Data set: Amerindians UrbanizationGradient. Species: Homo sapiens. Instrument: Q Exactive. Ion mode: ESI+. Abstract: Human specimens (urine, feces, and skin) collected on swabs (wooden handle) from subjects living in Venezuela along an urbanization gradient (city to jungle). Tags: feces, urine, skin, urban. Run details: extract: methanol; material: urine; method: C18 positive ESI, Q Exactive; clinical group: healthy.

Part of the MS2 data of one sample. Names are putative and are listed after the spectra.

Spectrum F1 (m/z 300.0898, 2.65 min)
strong (>30%): 163.0216 [C9H7OS+] 130.0502 [C5H8NO3+] 123.0443 [C7H7O2+] 195.0478 [C10H11O2S+] 162.0224 [C5H8NO3S+] 169.0322 [C8H9O2S+] 241.0533 [C11H13O4S+ loss of C2H5NO]
medium (5-30%): 84.0447 [C4H6NO+] 88.0395 [C3H6NO2+] 258.0797 [C11H16NO4S+ loss of C2H2O] 223.0428 [C11H11O3S+ loss of C2H7NO2] 60.0450 [C2H6NO+] 137.0964 [C9H13O+] 141.0371 [C7H9OS+] 125.0423 [C7H9S+] 107.0493 [C7H7O+] 116.0167 [C4H6NOS+] 120.9955 [C3H5O3S+]
Spectrum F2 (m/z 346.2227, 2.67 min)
strong (>30%): 85.0287 [C4H5O2+] 346.2221 [precursor] 203.1280 [C10H19O4+]
medium (5-30%): 139.1120 [C9H15O+] 60.0813 [C3H10N+] 287.1488 [C14H23O6+ loss of C3H9N] 121.1014 [C9H13+] 86.0320 81.0702 [C6H9+] 185.1174 [C10H17O3+] 144.1022 [C7H14NO2+] 135.1169 [C10H15+]
weak (<5%): 93.0700 [C7H9+] 107.0857 [C8H11+] 241.1439 [C13H21O4+]
Spectrum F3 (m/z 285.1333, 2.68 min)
strong (>30%): 207.1020 [C12H15O3+ loss of C2H6O3] 170.0604 85.0287 [C4H5O2+] 134.0966 165.0550 [C9H9O3+] 167.0706 [C9H11O3+] 239.1396 225.1127 [C12H17O4+ loss of C2H4O2] 249.1124 [C14H17O4+ loss of 2 H2O]
medium (5-30%): 123.0807 [C8H11O+] 267.1229 [C14H19O5+ loss of H2O] 211.0605 [C10H11O5+ loss of C4H10O] 197.1287 141.0912 [C8H13O2+] 203.1067 [C13H15O2+ loss of CH6O4] 221.1170 [C13H17O3+ loss of CH2O2 + H2O] 189.0914 [C12H13O2+ loss of C2H8O4] 223.1332 [C13H19O3+ loss of CH2O3]
Spectrum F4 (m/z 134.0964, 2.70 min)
strong (>30%): 134.0965 [precursor] 106.0653 [C7H8N+ loss of C2H4]
medium (5-30%): 107.0857 [C8H11+ loss of HCN] 105.0337 79.0545 [C6H7+ loss of C3H5N] 93.0700 [C7H9+ loss of C2H3N] 80.0498 [C5H6N+ loss of C4H6] 105.0701 [C8H9+ loss of CH3N]
weak (<5%): 91.0543 [C7H7+ loss of C2H5N] 107.0688 95.0492 117.0701 [C9H9+ loss of NH3]
Spectrum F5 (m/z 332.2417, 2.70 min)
strong (>30%): 85.0287 [C4H5O2+] 332.2433 [precursor]
medium (5-30%): 255.1593 [C14H23O4+ loss of C3H11NO] 60.0813 [C3H10N+] 153.1276 [C10H17O+] 135.1170 [C10H15+]
Spectrum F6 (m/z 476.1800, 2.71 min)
strong (>30%): 223.0970 [C12H15O4+] 283.1177 [C14H19O6+] 265.1072 [C14H17O5+] 165.0549 [C9H9O3+]
medium (5-30%): 205.0861 [C12H13O3+] 224.1004
weak (<5%): 284.1212
Spectrum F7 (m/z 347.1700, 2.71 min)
strong (>30%): 135.1170 [C10H15+] 153.1277 [C10H17O+] 107.0857 [C8H11+] 141.0184 [C6H5O4+]
medium (5-30%): 93.0701 [C7H9+] 85.0287 [C4H5O2+] 95.0857 [C7H11+] 203.1279 [C10H19O4+] 81.0702 [C6H9+] 171.1383 [C10H19O2+] 139.1120 [C9H15O+] 159.0292 [C6H7O5+] 153.0921 [C9H13O2+]
weak (<5%): 265.1439 [C15H21O4+ loss of CH6O4] 311.1489 [C16H23O6+ loss of 2 H2O] 136.1205 60.0813
Spectrum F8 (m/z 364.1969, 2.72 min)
strong (>30%): 135.1170 [C10H15+] 153.1277 [C10H17O+] 107.0857 [C8H11+]
medium (5-30%): 93.0701 [C7H9+] 141.0184 [C6H5O4+] 95.0857 [C7H11+] 81.0702 [C6H9+] 85.0287 [C4H5O2+] 311.1487 136.1204
weak (<5%): 159.0292 [C6H7O5+] 265.1436
Spectrum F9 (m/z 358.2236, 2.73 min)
strong (>30%): 358.2231 [precursor] 85.0286 [C4H5O2+] 133.1013 [C10H13+] 151.1120 [C10H15O+]
medium (5-30%): 60.0813 [C3H10N+] 179.1069 [C11H15O2+] 181.1339 253.1436 [C14H21O4+] 119.0857 [C9H11+] 161.0963 [C11H13O+] 109.1013 [C8H13+] 299.1486 [C15H23O6+ loss of C3H9N] 91.0544 [C7H7+] 183.1012 [C10H15O3+] 114.0664 144.1020 [C7H14NO2+] 107.0857 [C8H11+] 86.0967 [C5H12N+]
Spectrum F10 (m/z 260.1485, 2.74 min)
strong (>30%): 207.1021 [C12H15O3+ loss of 2 H2O + NH3] 189.0913 [C12H13O2+ loss of H9NO3] 137.0600 [C8H9O2+] 225.1126 [C12H17O4+ loss of H2O + NH3] 161.0965 [C11H13O+ loss of CH9NO4] 147.0807 [C10H11O+] 165.0914 [C10H13O2+ loss of C2H9NO3] 119.0857 [C9H11+] 183.1020 [C10H15O3+ loss of C2H7NO2] 179.1070 [C11H15O2+ loss of CH7NO3]
medium (5-30%): 137.0963 [C9H13O+] 125.0600 [C7H9O2+] 107.0494 [C7H7O+] 129.0550 [C6H9O3+] 133.1015 [C10H13+] 151.0757 [C9H11O2+] 158.0603 [C10H8NO+] 91.0544 [C7H7+]
Spectrum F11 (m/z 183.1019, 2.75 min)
strong (>30%): 151.0756 [C9H11O2+ loss of CH4O] 95.0493 [C6H7O+ loss of C4H8O2]
medium (5-30%): 123.0806 [C8H11O+ loss of C2H4O2] 183.1019 [precursor] 91.0544 [C7H7+ loss of C3H8O3] 123.1169 119.0493 [C8H7O+ loss of C2H8O2] 109.0650 [C7H9O+ loss of C3H6O2] 81.0701 [C6H9+] 119.0857 [C9H11+ loss of CH2O2 + H2O] 152.0789
weak (<5%): 95.0856 [C7H11+ loss of C3H4O3] 105.0701 [C8H9+ loss of C2H6O3] 113.9638 147.1170
Spectrum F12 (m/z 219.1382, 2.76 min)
strong (>30%): 159.1172 [C12H15+ loss of C2H4O2] 219.1380 [precursor] 173.1328 [C13H17+ loss of CH2O2] 131.0857 [C10H11+ loss of C4H8O2]
medium (5-30%): 117.0701 [C9H9+] 201.1278 [C14H17O+ loss of H2O] 145.1014 [C11H13+ loss of C3H6O2] 56.0501 81.0338 [C5H5O+] 91.0544 [C7H7+] 125.0236 105.0701 [C8H9+] 95.0857 [C7H11+] 135.0807 [C9H11O+ loss of C5H8O] 159.0810 [C11H11O+ loss of C3H8O] 81.0702 [C6H9+] 183.1170 [C14H15+ loss of 2 H2O] 93.0701 [C7H9+]

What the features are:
F1 (300.0898): Ion C13H18NO5S+, likely [M+H]+ of C13H17NO5S; structure open.
F2 (346.2227): Level 3: CAR 10:1;O2 | C17H31NO6 | [M+H]+.
F3 (285.1333): Ion C14H21O6+, likely [M+H]+ of C14H20O6; structure open.
Chance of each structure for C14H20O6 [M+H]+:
  Cc1c(CCCC(C)O)oc(CCC(=O)O)c1C(=O)O 21%
  not listed 79%
F4 (134.0964): Composition C9H12N+; not identified further. Possibly formed in the source.
F5 (332.2417): Fragments are those of a acylcarnitine. Mass fits CAR 10:0;O, C17H33NO5, as [M+H]+. The places of the oxygens and of any double bond are not determined.
F6 (476.1800): Ion C20H30NO12+, likely [M+NH4]+ of C20H26O12; structure open.
F7 (347.1700): Ion C16H27O8+, likely [M+H]+ of C16H26O8; structure open.
F8 (364.1969): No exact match. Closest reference: 2-(hydroxymethyl)-6-(6-hydroxy-6-methyl-3-propan-2-ylcyclohex-3-en-1-yl)oxyoxane-3,4,5-triol, CC(C)C1=CCC(C)(O)C(OC2OC(CO)C(O)C(O)C2O)C1 ([M+NH4]+ 350.2173), shifted by +13.9793 (+O -H2). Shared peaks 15, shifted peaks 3. Formula C16H26O8, [M+NH4]+. Most simply CH2 oxidized to a carbonyl, position undetermined. The scaffold is a hypothesis.
F9 (358.2236): [M+H]+ of CAR 11:2;O2, C18H31NO6 (rule-based lipid annotation).
F10 (260.1485): Ion C12H22NO5+, likely [M+NH4]+ of C12H18O5; structure open.
F11 (183.1019): Composition C10H15O3+; not identified further.
F12 (219.1382): Composition C14H19O2+; not identified further.
